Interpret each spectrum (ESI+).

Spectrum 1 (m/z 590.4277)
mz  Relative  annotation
57.0708  12  C4H9+
71.0864  25  C5H11+
85.1019  20  C6H13+
87.0448  12  C4H7O2+
89.0604  100
121.0652  18  C8H9O+
133.0862  50
147.0807  13  C10H11O+
165.0911  20  C10H13O2+
177.1132  5
247.2069  23  C17H27O+
291.2323  27  C19H31O2+
-> C31H60NO9+; most likely C31H56O9 as [M+NH4]+. No structure assigned. Estimated probability 0.98. Eluted at 1116 s.
Chance of each structure for C31H56O9 [M+NH4]+: CCCCCCCCCc1ccc(OCCOCCOCCOCCOCCOCCOCCOCCO)cc1, p=0.42; CCCCCCC(C)(C)c1ccc(OCCOCCOCCOCCOCCOCCOCCOCCO)cc1, p=0.07; CCC(C)CCC(CC)c1ccc(OCCOCCOCCOCCOCCOCCOCCOCCO)cc1, p=0.03; other, p=0.48

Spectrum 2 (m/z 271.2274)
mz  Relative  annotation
57.0708  21  C4H9+
67.0550  26  C5H7+
69.0708  31  C5H9+
81.0707  48  C6H9+
83.0861  49  C6H11+
95.0862  100  C7H11+
97.1018  29  C7H13+
109.1017  61  C8H13+
111.1172  24  C8H15+
121.1017  23  C9H13+
123.1172  38  C9H15+
137.0966  16  C9H13O+
137.1327  16  C10H17+
207.2109  22  C15H27+ loss of CH2O2 + H2O
217.1944  28
223.1693  18
235.2063  18  C16H27O+ loss of 2 H2O
253.2535  17
-> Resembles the [M+H]+ spectrum of Neodihydroprotolichesterinic acid (CC1C(=O)OC(CCCCCCCCCC(C)(C)C)C1C(=O)O, m/z 327.2530); the precursor differs by -C3H4O. Ion C16H31O3+, neutral C16H30O3. The formula is firmer than the structure. Eluted at 1090 s.

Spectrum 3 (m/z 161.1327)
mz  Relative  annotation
55.0552  4  C4H7+
59.0501  4
67.0553  4  C5H7+ loss of C7H10
69.0707  6  C5H9+ loss of C7H8
83.0499  3
87.0448  7
91.0548  33  C7H7+ loss of C5H10
93.0702  3  C7H9+ loss of C5H8
97.0653  7
101.0604  18
105.0707  46  C8H9+ loss of C4H8
117.0701  5  C9H9+ loss of C3H8
119.0860  44  C9H11+ loss of C3H6
125.0601  7
129.0549  12
133.0648  42
133.1017  21  C10H13+ loss of C2H4
161.1327  100  precursor
-> Composition C12H17+; not identified further. Estimated probability 1.00. Eluted at 991 s.
Chance of each structure for C12H18O [M+H-H2O]+: Propofol, CC(C)c1cccc(C(C)C)c1O, p=0.18; p-Hydroxydiisopropylbenzene, CC(C)c1ccc(C(C)(C)O)cc1, p=0.04; other, p=0.78

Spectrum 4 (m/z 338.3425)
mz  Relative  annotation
57.0709  49  C4H9+
69.0707  79  C5H9+
71.0865  53  C5H11+
81.0707  64  C6H9+
83.0863  100  C6H11+
95.0860  54  C7H11+
97.0655  34  C6H9O+
97.1018  98  C7H13+
100.0764  29  C5H10NO+
109.1016  52  C8H13+
111.1174  51  C8H15+
114.0918  38  C6H12NO+
121.1016  41  C9H13+
123.1169  27  C9H15+
125.0966  29  C8H13O+
135.1172  55  C10H15+
149.1329  30  C11H17+
338.3435  35  precursor
-> C22H43NO, seen as [M+H]+: FA 22:1 amide. Eluted at 1112 s.

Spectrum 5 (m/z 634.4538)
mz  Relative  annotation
57.0708  13  C4H9+ (*CCCC)
71.0864  31  C5H11+ (*CCCCC)
85.1018  23  C6H13+ (*CCCCCC)
87.0449  15  C4H7O2+
89.0604  100  C4H9O2+ (*CCOCCO)
121.0653  14  C8H9O+
133.0863  57  C6H13O3+ (*CCOCCOCCO)
147.0809  5  C10H11O+
165.0915  13  C10H13O2+
247.2058  26  C17H27O+ (*CCOc1ccc(CCCCCCCCC)cc1)
291.2327  29  C19H31O2+ (*CCOCCOc1ccc(CCCCCCCCC)cc1)
-> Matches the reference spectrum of Nonoxynol-9. Formula C33H60O10, ion [M+NH4]+, structure CCCCCCCCCc1ccc(OCCOCCOCCOCCOCCOCCOCCOCCOCCO)cc1. No standard was run, so an isomer is possible. Eluted at 1111 s.

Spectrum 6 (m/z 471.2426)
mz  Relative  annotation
81.0706  7  C6H9+
95.0862  7  C7H11+
107.0860  15  C8H11+
121.1020  13  C9H13+
145.1017  12  C11H13+
147.1172  18  C11H15+
161.1337  6  C12H17+
199.1484  12  C15H19+
201.1645  15  C15H21+
215.1801  95  C16H23+
261.1860  7  C17H25O2+
309.2595  46  C23H33+
319.2428  15
327.2701  6  C23H35O+
337.2536  17
355.2633  32
407.2263  100  C23H35O4S+ loss of CH2O2 + H2O
435.2205  6  C24H35O5S+ loss of 2 H2O
-> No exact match. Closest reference: 12-Ketolithocholic acid, CC(CCC(=O)O)C1CCC2C3CCC4CC(O)CCC4(C)C3CC(=O)C12C ([M+H]+ 391.2843), shifted by +79.9568 (+O3S). That gives C24H38O7S ([M+H]+). The scaffold is a hypothesis. Eluted at 1139 s.

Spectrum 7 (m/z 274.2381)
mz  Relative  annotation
57.0708  8  C4H9+
69.0706  11  C5H9+
81.0707  16  C6H9+
83.0862  22  C6H11+
87.0812  9  C5H11O+
95.0862  35  C7H11+
97.1018  41  C7H13+
109.1017  100  C8H13+
111.1173  10  C8H15+
123.1173  77  C9H15+
127.1124  12  C8H15O+
133.1012  15  C10H13+
137.1328  43  C10H17+
163.1485  11  C12H19+
193.1956  44  C14H25+ loss of CH7NO3
203.1804  22  C15H23+ loss of H9NO3
211.2060  9  C14H27O+ loss of CH5NO2
221.1904  11  C15H25O+ loss of 2 H2O + NH3
-> Composition C15H32NO3+; not identified further. Estimated probability 0.99. Eluted at 950 s.

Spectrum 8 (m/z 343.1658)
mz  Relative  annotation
81.0706  7  C6H9+
95.0863  9  C7H11+
109.1016  8  C8H13+
123.1174  6  C9H15+
132.0448  100  C8H6NO+
178.0868  7  C10H12NO2+
225.1037  4  C14H13N2O+
251.0820  40
297.1240  17  C17H17N2O3+ loss of C2H6O
-> C19H23N2O4+; most likely C19H22N2O4 as [M+H]+. No structure assigned. Estimated probability 0.97. Eluted at 937 s.
Chance of each structure for C19H22N2O4 [M+H]+: CCOC(=O)Nc1ccccc1Cc1ccccc1NC(=O)OCC, p=0.07; CCOC(=O)Nc1ccc(Cc2ccc(NC(=O)OCC)cc2)cc1, p=0.07; other, p=0.86

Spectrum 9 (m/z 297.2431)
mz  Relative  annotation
57.0707  42  C4H9+
67.0552  24  C5H7+
69.0709  25  C5H9+
71.0864  40  C5H11+
81.0342  100  C5H5O+
81.0706  48  C6H9+
83.0501  23  C5H7O+
83.0862  39  C6H11+
85.1019  29  C6H13+
95.0497  90  C6H7O+
95.0861  91  C7H11+
97.1017  33  C7H13+
109.1019  54  C8H13+
121.1020  23  C9H13+
139.0753  35  C8H11O2+
221.1901  23
279.2335  27  C18H31O2+ loss of H2O
281.0529  27
-> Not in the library, but it fragments like FA 18:1 offset by +13.9793 = +O -H2. That gives C18H32O3 ([M+H]+). The formula is firmer than the structure. Eluted at 1080 s.

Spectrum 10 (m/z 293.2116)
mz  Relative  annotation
67.0552  7  C5H7+
69.0708  6  C5H9+
71.0863  7  C5H11+
81.0708  6  C6H9+
83.0862  6  C6H11+
95.0499  6  C6H7O+
95.0863  23  C7H11+
97.0655  6  C6H9O+
107.0860  7  C8H11+
109.1019  18  C8H13+
121.1014  13  C9H13+
123.0803  7  C8H11O+
123.1174  6  C9H15+
133.1015  14  C10H13+
145.1016  6  C11H13+
151.1121  45  C10H15O+
275.2019  20  C18H27O2+ loss of H2O
293.2122  100  precursor
-> Level 3: related to FA 18:3, with +O -H2 (+13.9793 Da). That gives C18H28O3 ([M+H]+). The formula is firmer than the structure. Eluted at 1007 s.

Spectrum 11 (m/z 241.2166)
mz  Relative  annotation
57.0708  53  C4H9+
69.0707  69  C5H9+
71.0864  43  C5H11+
81.0708  82  C6H9+
83.0863  77  C6H11+
93.0705  54  C7H9+
95.0863  100  C7H11+
97.0653  44  C6H9O+
97.1019  57  C7H13+
107.0860  67  C8H11+
109.1018  72  C8H13+
121.1017  96  C9H13+
123.1173  49  C9H15+
135.1173  71
149.1330  55
163.1487  89  C12H19+ loss of C3H10O2
223.1696  61
241.2163  43  precursor
-> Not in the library, but it fragments like FA 18:1 offset by -42.0470 = -C3H6. Ion C15H29O2+, neutral C15H28O2. Reads as C3H6 fewer (shorter chain). The formula is firmer than the structure. Eluted at 971 s.

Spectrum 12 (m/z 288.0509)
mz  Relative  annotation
57.0709  4
69.0710  15
81.0708  4
97.1021  4
109.1020  5
111.1177  15
127.1123  5
170.0604  38  C11H8NO+
174.0556  21  C10H8NO2+
198.0555  100  C12H8NO2+ loss of C2H2O4
214.0507  11  C12H8NO3+ loss of C2H2O3
242.0453  26  C13H8NO4+ loss of CH2O2
-> C14H10NO6+; most likely C14H9NO6 as [M+H]+. No structure assigned. Estimated probability 0.75. Eluted at 1066 s.

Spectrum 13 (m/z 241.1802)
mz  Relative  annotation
57.0709  50  C4H9+
69.0708  70  C5H9+
71.0863  35  C5H11+
81.0707  81  C6H9+
83.0863  61  C6H11+
93.0705  52  C7H9+
95.0862  100  C7H11+
97.0656  40  C6H9O+
97.1018  58  C7H13+
107.0861  67  C8H11+
109.1018  70  C8H13+
113.0604  38
121.1018  79  C9H13+
123.1173  48  C9H15+
135.1174  54  C10H15+
149.1329  53  C11H17+ loss of C3H8O3
163.1485  90  C12H19+ loss of C2H6O3
223.1698  65  C14H23O2+ loss of H2O
-> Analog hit: FA 18:2;O | [M+H]+ | delta -56.0626 | -C4H8. That gives C14H24O3 ([M+H]+). Likely change: C4H8 fewer (shorter chain). The formula is firmer than the structure. Eluted at 971 s.

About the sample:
Source: Mus musculus
Instrument: Q-Exactive
Study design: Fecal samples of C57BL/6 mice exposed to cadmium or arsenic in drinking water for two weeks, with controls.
Medium: drinking water
Strain: C57BL/6
Material: feces
Time: 2 weeks exposure
Method: nanoLC Q-Exactive positive DDA
Title: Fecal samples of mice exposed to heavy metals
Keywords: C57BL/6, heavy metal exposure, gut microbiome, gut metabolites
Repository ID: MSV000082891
